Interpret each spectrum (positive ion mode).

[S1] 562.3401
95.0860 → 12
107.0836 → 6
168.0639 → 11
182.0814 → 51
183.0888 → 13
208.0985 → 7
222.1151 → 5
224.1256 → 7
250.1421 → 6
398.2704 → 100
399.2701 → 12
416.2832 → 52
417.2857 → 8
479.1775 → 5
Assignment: C31H48NO8+; most likely C31H47NO8 as [M+H]+. No structure assigned. (p = 0.94). Observed at 230 s.
Structure candidates for C31H47NO8 [M+H]+, most likely first: 3'-Deoxytalopiericidin A1, CC=C(C)C(O)C(C)C=C(C)C=CCC(C)=CCc1nc(OC)c(OC)c(OC2OC(C)C(O)C(O)C2O)c1C (0.22); other (0.78)

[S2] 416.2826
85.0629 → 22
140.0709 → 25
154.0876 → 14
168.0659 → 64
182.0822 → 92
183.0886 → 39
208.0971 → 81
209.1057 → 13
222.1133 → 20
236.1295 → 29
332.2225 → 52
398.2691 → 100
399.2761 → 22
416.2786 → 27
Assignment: C25H38NO4+; most likely C25H37NO4 as [M+H]+. No structure assigned. (p = 0.95). Observed at 260 s.
Structure candidates for C25H37NO4 [M+H]+, most likely first: Piericidin-A1-CD, CC=C(C)C(O)C(C)C=C(C)C=CCC(C)=CCc1[nH]c(OC)c(OC)c(=O)c1C (0.42); CC=C(C)C(O)C(C)C=CC(C)=CCC(C)=CCc1[nH]c(OC)c(OC)c(=O)c1C (0.08); COc1[nH]c(CC=C(C)CC=CC(C)=CC(C)C=C(C)C(C)O)c(C)c(=O)c1OC (0.05); CC=CC(OC)C(C)C=C(C)C=CCC(C)=CCc1[nH]c(OC)c(OC)c(=O)c1C (0.05); other (0.40)

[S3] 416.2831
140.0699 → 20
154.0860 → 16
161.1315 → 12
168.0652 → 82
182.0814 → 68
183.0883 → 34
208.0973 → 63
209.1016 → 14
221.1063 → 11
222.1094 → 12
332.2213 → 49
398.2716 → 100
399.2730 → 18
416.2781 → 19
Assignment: C25H38NO4+; most likely C25H37NO4 as [M+H]+. No structure assigned. (p = 0.94). Observed at 239 s.
Structure candidates for C25H37NO4 [M+H]+, most likely first: Piericidin-A1-CD, CC=C(C)C(O)C(C)C=C(C)C=CCC(C)=CCc1[nH]c(OC)c(OC)c(=O)c1C (0.42); CC=C(C)C(O)C(C)C=CC(C)=CCC(C)=CCc1[nH]c(OC)c(OC)c(=O)c1C (0.08); COc1[nH]c(CC=C(C)CC=CC(C)=CC(C)C=C(C)C(C)O)c(C)c(=O)c1OC (0.05); CC=CC(OC)C(C)C=C(C)C=CCC(C)=CCc1[nH]c(OC)c(OC)c(=O)c1C (0.05); other (0.40)

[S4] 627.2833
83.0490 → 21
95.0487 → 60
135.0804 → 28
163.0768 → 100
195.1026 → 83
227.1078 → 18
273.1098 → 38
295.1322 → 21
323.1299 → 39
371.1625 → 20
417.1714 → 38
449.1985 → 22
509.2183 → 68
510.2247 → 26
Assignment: [M+H]+ of C34H42O11: CC=C(C)C(=O)OC1C2(O)CC3=C4CC(=O)OC(c5ccoc5)C4(C)CCC3C(C)(C2=O)C(C(OC(C)=O)C(=O)OC)C1(C)C. (p = 1.00). Observed at 222 s.
Structure candidates for C34H42O11 [M+H]+, most likely first: CC=C(C)C(=O)OC1C2(O)CC3=C4CC(=O)OC(c5ccoc5)C4(C)CCC3C(C)(C2=O)C(C(OC(C)=O)C(=O)OC)C1(C)C (1.00); other (0.00)

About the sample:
Acquired on: Maxis II HD Bruker q-TOF
Preparation in this study: Pooled natural product standards from 96-well plates; single LC method for both polarities; Maxis II HD Bruker q-TOF, positive ESI, data-dependent MS/MS.
Run type: standard
Study: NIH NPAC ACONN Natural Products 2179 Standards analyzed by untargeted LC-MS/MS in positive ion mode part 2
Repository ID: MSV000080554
